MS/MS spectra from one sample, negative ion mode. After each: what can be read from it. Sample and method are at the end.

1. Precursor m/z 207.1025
137.0242 100 C7H5O3- loss of C5H10
93.0344 78 C6H5O-
207.1027 72 C12H15O3- (precursor)
85.0659 15 C5H9O-
78.9588 10
197.8955 9
126.9283 9
91.0187 9
109.0544 6
89.0255 5
139.0365 5
53.9948 5
Result: Likely formula C12H16O3 ([M-H]-, ion C12H15O3-). Estimated probability 1.00. Retention 814 s. CE 40.
Ranked candidates for C12H16O3 [M-H]-: 0.32 Isoamyl salicylate, CC(C)CCOC(=O)c1ccccc1O; 0.21 Amyl salicylate, CCCCCOC(=O)c1ccccc1O; 0.04 2-methylbutyl 2-hydroxybenzoate, CCC(C)COC(=O)c1ccccc1O; 0.43 not listed

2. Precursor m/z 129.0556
129.0556 100 C6H9O3- (precursor)
59.0136 79 C2H3O2- loss of C4H6O
85.0292 76 C4H5O2- loss of C2H4O
58.9935 42
111.0439 41
74.0049 37
Result: Composition C6H9O3-; not identified further. Estimated probability 0.99. Retention 815 s. CE 40.

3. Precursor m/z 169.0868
125.0970 100 C8H13O- loss of CO2
169.0860 15 C9H13O3- (precursor)
78.9590 13
57.0344 5 C3H5O-
154.0104 5
151.1122 4
Result: Likely formula C9H14O3 ([M-H]-, ion C9H13O3-). Estimated probability 0.91. Retention 815 s. CE 40.

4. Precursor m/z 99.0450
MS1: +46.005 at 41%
99.0450 100 C5H7O2- (precursor)
57.0343 93 C3H5O- loss of C2H2O
80.9632 49
79.0872 15
Result: Likely formula C5H8O2 ([M-H]-, ion C5H7O2-). Estimated probability 0.91. Retention 815 s. CE 40.
Ranked candidates for C5H8O2 [M-H]-: 0.15 4-hydroxy-3-penten-2-one, CC(=O)C=C(C)O; 0.07 Acetylacetone, CC(=O)CC(C)=O; 0.03 CCC(=O)C(C)=O; 0.75 not listed

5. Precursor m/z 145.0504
101.0610 100 C5H9O2- loss of CO2
83.0499 49 C5H7O- loss of CH2O3
145.0507 40 C6H9O4- (precursor)
99.0813 24
100.9250 24
101.0671 20
61.0302 19 C2H5O2- loss of C4H4O2
Result: Composition C6H9O4-; not identified further. Estimated probability 1.00. Retention 816 s. CE 40.

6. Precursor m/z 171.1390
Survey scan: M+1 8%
171.1389 100 C10H19O2- (precursor)
127.0761 7 C7H11O2- loss of C3H8
96.9598 3
127.1126 1 C8H15O- loss of C2H4O
59.0136 1 C2H3O2-
78.9587 1
51.9021 1
95.0271 1
Result: Likely formula C10H20O2 ([M-H]-, ion C10H19O2-). Estimated probability 0.98. Retention 816 s. CE 40.

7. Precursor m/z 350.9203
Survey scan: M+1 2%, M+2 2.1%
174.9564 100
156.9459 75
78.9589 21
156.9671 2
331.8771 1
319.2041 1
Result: Unassigned. Retention 820 s. CE 40.

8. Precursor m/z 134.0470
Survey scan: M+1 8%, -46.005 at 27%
134.0471 100 C5H4N5- (precursor)
107.0362 20 C4H3N4- loss of HCN
92.0253 5 C4H2N3- loss of CH2N2
90.9334 1
57.0271 1
65.0143 1
Result: Composition C5H4N5-; not identified further. Estimated probability 1.00. Retention 820 s. CE 40.

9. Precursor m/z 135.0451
135.0451 100 C8H7O2- (precursor)
107.0501 57 C7H7O- loss of CO
93.0343 29 C6H5O- loss of C2H2O
109.9416 26
108.0399 12
92.0253 12
90.9232 10
75.0088 9
90.9335 7
78.9588 7
91.0549 6 C7H7- loss of CO2
85.0584 5
65.0779 5
Result: Likely formula C8H8O2 ([M-H]-, ion C8H7O2-). Likely class: Benzene and substituted derivatives. Estimated probability 0.99. Retention 822 s. CE 40.
Ranked candidates for C8H8O2 [M-H]-: 0.14 Phenylacetic acid, O=C(O)Cc1ccccc1; 0.14 2-Hydroxyacetophenone, O=C(CO)c1ccccc1; 0.06 2'-Hydroxyacetophenone, CC(=O)c1ccccc1O; 0.04 3-Hydroxyacetophenone, CC(=O)c1cccc(O)c1; 0.03 Methyl benzoate, COC(=O)c1ccccc1; 0.59 not listed

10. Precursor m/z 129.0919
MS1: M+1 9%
129.0920 100 C7H13O2- (precursor)
85.0295 3 C4H5O2- loss of C3H8
57.0340 2 C3H5O- loss of C4H8O
59.0135 2 C2H3O2- loss of C5H10
111.0445 2
94.9506 2
Result: Likely formula C7H14O2 ([M-H]-, ion C7H13O2-). Estimated probability 0.98. Retention 823 s. CE 40.

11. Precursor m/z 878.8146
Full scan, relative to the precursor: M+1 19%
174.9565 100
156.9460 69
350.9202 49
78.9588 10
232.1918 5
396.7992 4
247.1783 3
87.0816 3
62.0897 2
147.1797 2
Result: Unknown. Retention 824 s. CE 40.

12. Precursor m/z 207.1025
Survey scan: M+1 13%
137.0243 100 C7H5O3- loss of C5H10
93.0345 94 C6H5O-
207.1029 72 C12H15O3- (precursor)
85.0655 14 C5H9O-
126.9289 11
197.8953 9
78.9585 9
91.0190 8
92.0266 5
89.9086 4
Result: Likely formula C12H16O3 ([M-H]-, ion C12H15O3-). Estimated probability 1.00. Retention 825 s. CE 40.
Ranked candidates for C12H16O3 [M-H]-: 0.32 Isoamyl salicylate, CC(C)CCOC(=O)c1ccccc1O; 0.21 Amyl salicylate, CCCCCOC(=O)c1ccccc1O; 0.04 2-methylbutyl 2-hydroxybenzoate, CCC(C)COC(=O)c1ccccc1O; 0.43 not listed

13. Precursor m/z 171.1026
171.1035 100 C9H15O3- (precursor)
127.0763 51 C7H11O2- loss of C2H4O
96.9600 26
127.1126 19 C8H15O- loss of CO2
59.0136 12 C2H3O2-
78.9587 11
127.1028 6
57.0035 6
Result: Composition C9H15O3-; not identified further. Estimated probability 0.99. Retention 825 s. CE 40.

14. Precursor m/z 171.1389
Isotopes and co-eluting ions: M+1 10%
171.1389 100 C10H19O2- (precursor)
127.0762 6 C7H11O2- loss of C3H8
96.9599 3
78.9590 2
127.1125 2 C8H15O- loss of C2H4O
59.0136 1 C2H3O2-
74.9280 1
152.0569 1
50.0100 1
Result: Likely formula C10H20O2 ([M-H]-, ion C10H19O2-). Estimated probability 0.98. Retention 827 s. CE 40.

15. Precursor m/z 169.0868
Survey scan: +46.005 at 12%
125.0970 100 C8H13O- loss of CO2
78.9588 15
169.0858 12 C9H13O3- (precursor)
125.0600 4
55.9350 3
Result: Likely formula C9H14O3 ([M-H]-, ion C9H13O3-). Estimated probability 0.93. Retention 828 s. CE 40.

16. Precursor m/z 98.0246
98.0246 100 C4H4NO2- (precursor)
70.0297 6 C3H4NO- loss of CO
80.0253 2
69.9742 1
Result: Composition C4H4NO2-; not identified further. Estimated probability 1.00. Retention 829 s. CE 40.

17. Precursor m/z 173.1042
131.0824 100 C5H11N2O2- loss of CH2N2
78.9590 9
88.0404 9 C3H6NO2- loss of C3H7N3
173.1042 7 C6H13N4O2- (precursor)
78.9186 4
58.0295 4 C2H4NO-
158.9254 4
156.0776 3
130.0504 3
59.0133 2
111.0810 2
154.9471 2
114.0194 2
58.8974 1
Result: Likely formula C6H14N4O2 ([M-H]-, ion C6H13N4O2-). Estimated probability 1.00. Retention 829 s. CE 40.
Ranked candidates for C6H14N4O2 [M-H]-: 0.17 Arginine, NC(N)=NCCCC(N)C(=O)O; 0.03 3-amino-5-(diaminomethylideneamino)pentanoic acid, N=C(N)NCCC(N)CC(=O)O; 0.80 not listed

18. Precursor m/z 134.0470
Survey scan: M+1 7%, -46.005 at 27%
134.0470 100 C5H4N5- (precursor)
107.0362 20 C4H3N4- loss of HCN
92.0253 4 C4H2N3- loss of CH2N2
90.9334 1
93.0342 1
Result: Composition C5H4N5-; not identified further. Estimated probability 1.00. Retention 831 s. CE 40.

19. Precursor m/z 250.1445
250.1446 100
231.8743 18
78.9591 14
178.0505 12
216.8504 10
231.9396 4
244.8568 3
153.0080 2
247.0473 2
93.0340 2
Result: No confident match or formula. Retention 833 s. CE 40.

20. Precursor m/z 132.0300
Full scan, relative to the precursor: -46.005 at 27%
88.0403 100 C3H6NO2- loss of CO2
115.0035 39 C4H3O4- loss of NH3
132.0302 30 C4H6NO4- (precursor)
78.9587 26
71.0136 13 C3H3O2- loss of CH3NO2
114.0190 12 C4H4NO3- loss of H2O
115.9210 12
Result: Composition C4H6NO4-; not identified further. Estimated probability 1.00. Retention 835 s. CE 40.

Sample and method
Instrument: Thermo Q Exactive HF-X Orbitrap
Preparation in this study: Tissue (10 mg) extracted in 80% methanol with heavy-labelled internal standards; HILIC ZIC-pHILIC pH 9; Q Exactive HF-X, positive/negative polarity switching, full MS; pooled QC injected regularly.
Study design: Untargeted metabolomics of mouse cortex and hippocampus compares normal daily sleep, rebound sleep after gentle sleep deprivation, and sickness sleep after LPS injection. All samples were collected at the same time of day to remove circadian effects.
Run details: run type: pooled QC; method: data-dependent MS/MS, negative mode; chromatography: HILIC; SeQuant ZIC- pHILIC (150 x 2.1mm,5um); material: Brain
Study: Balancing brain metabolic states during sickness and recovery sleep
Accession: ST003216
